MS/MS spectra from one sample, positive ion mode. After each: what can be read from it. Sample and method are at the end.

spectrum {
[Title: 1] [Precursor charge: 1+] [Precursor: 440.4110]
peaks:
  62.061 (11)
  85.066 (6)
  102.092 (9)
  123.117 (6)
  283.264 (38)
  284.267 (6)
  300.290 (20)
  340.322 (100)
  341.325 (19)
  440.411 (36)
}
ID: Ion C27H54NO3+, likely [M+H]+ of C27H53NO3; structure open. Confidence 0.96. RT 4.4 min.
Peak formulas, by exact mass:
62.061 C2H8NO+
85.066 C5H9O+
102.092 C5H12NO+
283.264 C18H35O2+
300.290 C18H38NO2+
340.322 C21H42NO2+
440.411 C27H54NO3+ (precursor)
Candidates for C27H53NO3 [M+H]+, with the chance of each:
CCCCCCCCCCCCCCCC(=O)OCCN1C(C)(C)CC(O)CC1(C)C (in silico) (0.20)
other (0.80)

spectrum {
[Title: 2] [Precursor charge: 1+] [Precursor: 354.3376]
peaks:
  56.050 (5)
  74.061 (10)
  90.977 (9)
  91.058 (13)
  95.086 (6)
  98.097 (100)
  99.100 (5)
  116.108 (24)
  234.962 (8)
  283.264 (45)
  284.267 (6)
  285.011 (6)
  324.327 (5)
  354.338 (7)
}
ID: Ion C22H44NO2+, likely [M+H]+ of C22H43NO2; structure open. Confidence 0.72. RT 3.9 min.
Peak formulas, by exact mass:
56.050 C3H6N+
74.061 C3H8NO+
95.086 C7H11+
98.097 C6H12N+
116.108 C6H14NO+
283.264 C18H35O2+
324.327 C21H42NO+
354.338 C22H44NO2+ (precursor)

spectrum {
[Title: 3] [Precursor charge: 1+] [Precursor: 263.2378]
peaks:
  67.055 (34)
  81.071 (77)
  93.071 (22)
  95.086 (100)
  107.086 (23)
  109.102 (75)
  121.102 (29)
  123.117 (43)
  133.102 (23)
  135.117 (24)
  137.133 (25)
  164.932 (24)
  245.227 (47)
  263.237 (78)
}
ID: The ion is C18H31O+. Class: Fatty Acyls. Confidence 1.00. RT 3.9 min.
Peak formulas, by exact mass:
67.055 C5H7+
81.071 C6H9+
93.071 C7H9+
95.086 C7H11+
107.086 C8H11+
109.102 C8H13+
121.102 C9H13+
133.102 C10H13+
135.117 C10H15+
137.133 C10H17+
245.227 C18H29+
263.237 C18H31O+ (precursor)

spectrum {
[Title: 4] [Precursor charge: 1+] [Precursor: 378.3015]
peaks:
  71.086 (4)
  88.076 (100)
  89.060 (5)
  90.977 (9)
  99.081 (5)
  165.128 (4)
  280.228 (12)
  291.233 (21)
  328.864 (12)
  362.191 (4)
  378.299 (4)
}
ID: The ion is C23H40NO3+. Confidence 0.98. RT 4.0 min.
Peak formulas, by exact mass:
71.086 C5H11+
88.076 C4H10NO+
99.081 C6H11O+
280.228 C17H30NO2+
291.233 C19H31O2+
378.299 C23H40NO3+ (precursor)

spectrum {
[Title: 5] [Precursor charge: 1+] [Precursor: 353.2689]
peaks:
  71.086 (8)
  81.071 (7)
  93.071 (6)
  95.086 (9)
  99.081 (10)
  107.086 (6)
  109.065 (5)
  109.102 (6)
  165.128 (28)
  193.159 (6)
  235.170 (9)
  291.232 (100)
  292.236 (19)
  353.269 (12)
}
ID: Ion C21H37O4+, likely [M+H]+ of C21H36O4; structure open. Class: Fatty Acyls. Confidence 0.98. RT 4.5 min.
Peak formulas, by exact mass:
71.086 C5H11+
81.071 C6H9+
93.071 C7H9+
95.086 C7H11+
99.081 C6H11O+
107.086 C8H11+
109.065 C7H9O+
109.102 C8H13+
165.128 C11H17O+
193.159 C13H21O+
235.170 C15H23O2+
291.232 C19H31O2+
353.269 C21H37O4+ (precursor)
Candidates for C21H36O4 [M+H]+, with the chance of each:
CCCCCc1cc(C)c(CCCCCCCCC(=O)OCCO)o1 (in silico) (0.15)
CCCCc1oc(CCCCCCCCC(=O)OCCO)c(C)c1C (in silico) (0.03)
other (0.82)

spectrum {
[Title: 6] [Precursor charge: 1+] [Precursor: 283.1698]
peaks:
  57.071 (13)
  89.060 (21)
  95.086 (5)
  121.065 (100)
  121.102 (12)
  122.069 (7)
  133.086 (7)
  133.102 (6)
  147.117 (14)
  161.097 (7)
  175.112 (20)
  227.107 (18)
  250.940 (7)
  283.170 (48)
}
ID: The ion is C19H23O2+. Confidence 0.98. RT 4.1 min.
Peak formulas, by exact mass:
57.071 C4H9+
95.086 C7H11+
121.065 C8H9O+
121.102 C9H13+
133.102 C10H13+
147.117 C11H15+
161.097 C11H13O+
175.112 C12H15O+
227.107 C15H15O2+
283.170 C19H23O2+ (precursor)

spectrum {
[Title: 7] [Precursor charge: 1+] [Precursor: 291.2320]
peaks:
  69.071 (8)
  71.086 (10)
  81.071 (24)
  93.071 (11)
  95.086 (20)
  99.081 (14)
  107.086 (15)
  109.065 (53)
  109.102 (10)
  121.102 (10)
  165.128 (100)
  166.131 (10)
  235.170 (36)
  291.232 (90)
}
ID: The ion is C19H31O2+. Confidence 1.00. May be an in-source fragment of scan 5. RT 4.5 min.
Peak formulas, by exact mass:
69.071 C5H9+
71.086 C5H11+
81.071 C6H9+
93.071 C7H9+
95.086 C7H11+
99.081 C6H11O+
107.086 C8H11+
109.065 C7H9O+
109.102 C8H13+
121.102 C9H13+
165.128 C11H17O+
235.170 C15H23O2+
291.232 C19H31O2+ (precursor)

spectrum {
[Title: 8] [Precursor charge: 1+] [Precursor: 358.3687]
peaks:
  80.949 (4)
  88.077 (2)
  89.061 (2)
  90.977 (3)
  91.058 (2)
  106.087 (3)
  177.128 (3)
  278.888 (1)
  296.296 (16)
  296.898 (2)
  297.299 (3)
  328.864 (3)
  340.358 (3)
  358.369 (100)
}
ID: The ion is C22H48NO2+. Confidence 1.00. RT 4.3 min.
Peak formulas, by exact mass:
296.296 C19H38NO+
340.358 C22H46NO+
358.369 C22H48NO2+ (precursor)

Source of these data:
Organism or sample type: Mus musculus
Instrument: Q Exactive Plus
Treatment: untreated control
Dose: 0
Strain: Neuro-2a
Material: cells
Title: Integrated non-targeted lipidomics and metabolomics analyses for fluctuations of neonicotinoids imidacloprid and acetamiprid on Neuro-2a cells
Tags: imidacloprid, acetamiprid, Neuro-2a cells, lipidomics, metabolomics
